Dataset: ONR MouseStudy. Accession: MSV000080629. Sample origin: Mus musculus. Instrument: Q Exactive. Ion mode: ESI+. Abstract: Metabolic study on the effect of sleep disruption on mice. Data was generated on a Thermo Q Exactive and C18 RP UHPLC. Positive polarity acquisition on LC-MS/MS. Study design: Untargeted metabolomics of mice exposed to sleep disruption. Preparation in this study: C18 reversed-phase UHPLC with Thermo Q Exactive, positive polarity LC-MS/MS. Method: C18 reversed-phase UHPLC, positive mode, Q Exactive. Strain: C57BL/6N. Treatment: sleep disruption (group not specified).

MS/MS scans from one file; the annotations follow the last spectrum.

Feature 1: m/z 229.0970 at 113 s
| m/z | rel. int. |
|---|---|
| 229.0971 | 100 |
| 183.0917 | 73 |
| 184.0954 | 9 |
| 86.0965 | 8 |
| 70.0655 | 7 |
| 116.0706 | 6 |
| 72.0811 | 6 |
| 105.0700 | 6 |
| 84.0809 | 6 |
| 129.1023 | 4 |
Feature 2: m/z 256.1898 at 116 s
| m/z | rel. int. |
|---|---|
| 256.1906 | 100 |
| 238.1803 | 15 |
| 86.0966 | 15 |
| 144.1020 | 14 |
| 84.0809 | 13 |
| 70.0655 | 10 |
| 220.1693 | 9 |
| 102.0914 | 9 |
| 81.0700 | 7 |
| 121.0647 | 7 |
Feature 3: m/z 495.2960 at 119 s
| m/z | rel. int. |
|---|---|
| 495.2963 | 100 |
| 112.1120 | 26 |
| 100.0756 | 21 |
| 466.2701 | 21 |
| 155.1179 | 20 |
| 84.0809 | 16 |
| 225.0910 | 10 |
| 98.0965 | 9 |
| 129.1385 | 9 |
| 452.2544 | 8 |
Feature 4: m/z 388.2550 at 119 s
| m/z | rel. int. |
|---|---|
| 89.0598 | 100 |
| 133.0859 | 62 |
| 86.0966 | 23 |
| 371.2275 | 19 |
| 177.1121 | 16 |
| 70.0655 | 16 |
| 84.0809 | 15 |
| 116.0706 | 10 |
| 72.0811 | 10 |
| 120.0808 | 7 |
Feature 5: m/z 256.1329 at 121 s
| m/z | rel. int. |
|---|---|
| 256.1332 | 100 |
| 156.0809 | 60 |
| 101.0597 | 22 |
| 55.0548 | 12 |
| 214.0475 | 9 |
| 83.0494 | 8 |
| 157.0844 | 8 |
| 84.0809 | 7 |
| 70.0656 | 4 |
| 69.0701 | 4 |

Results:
1 (229.0970): Ion formula probably C13H13N2O2+.
Peak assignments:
  229.0971: C13H13N2O2+ precursor
  183.0917: C12H11N2+ (loss of CH2O2)
  105.0700: C8H9+
  70.0655: C4H8N+
Candidates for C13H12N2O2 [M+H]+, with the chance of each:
  32% CC1=NC(C(=O)O)Cc2c1[nH]c1ccccc21
  68% not listed
2 (256.1898): The ion is C14H26NO3+.
Peak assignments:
  256.1906: C14H26NO3+ precursor
  238.1803: C14H24NO2+ (loss of H2O)
  220.1693: C14H22NO+ (loss of 2 H2O)
  144.1020: C7H14NO2+
  121.0647: C8H9O+
  102.0914: C5H12NO+
  86.0966: C5H12N+
  84.0809: C5H10N+
  81.0700: C6H9+
  70.0655: C4H8N+
3 (495.2960): Ion C28H39N4O4+, likely [M+H]+ of C28H38N4O4; structure open. Likely class: Macrolactams.
Peak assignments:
  495.2963: C28H39N4O4+ precursor
  466.2701: C27H36N3O4+ (loss of CH3N)
  452.2544: C26H34N3O4+ (loss of C2H5N)
  225.0910: C15H13O2+
  155.1179: C8H15N2O+
  129.1385: C7H17N2+
  112.1120: C7H14N+
  100.0756: C5H10NO+
  98.0965: C6H12N+
  84.0809: C5H10N+
Candidates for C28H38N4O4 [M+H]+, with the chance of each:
  18% O=C1CC2NCCCNCCCCN(CCCN1)C(=O)CCc1ccc(O)c(c1)Oc1ccc2cc1 (in silico)
  82% not listed
4 (388.2550): The ion is C16H38NO9+. Likely class: Organooxygen compounds.
Peak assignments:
  371.2275: C16H35O9+ (loss of NH3)
  177.1121: C8H17O4+
  89.0598: C4H9O2+
5 (256.1329): Ion C16H18NO2+, likely [M]+ of C16H18NO2; structure open.
Peak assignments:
  256.1332: C16H18NO2+ precursor
  156.0809: C11H10N+
  101.0597: C5H9O2+
  84.0809: C5H10N+
  83.0494: C5H7O+
  70.0656: C4H8N+
  69.0701: C5H9+
  55.0548: C4H7+
Candidates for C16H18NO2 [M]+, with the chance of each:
  20% O=C(O)CCCC[n+]1ccc(-c2ccccc2)cc1 (in silico)
  80% not listed
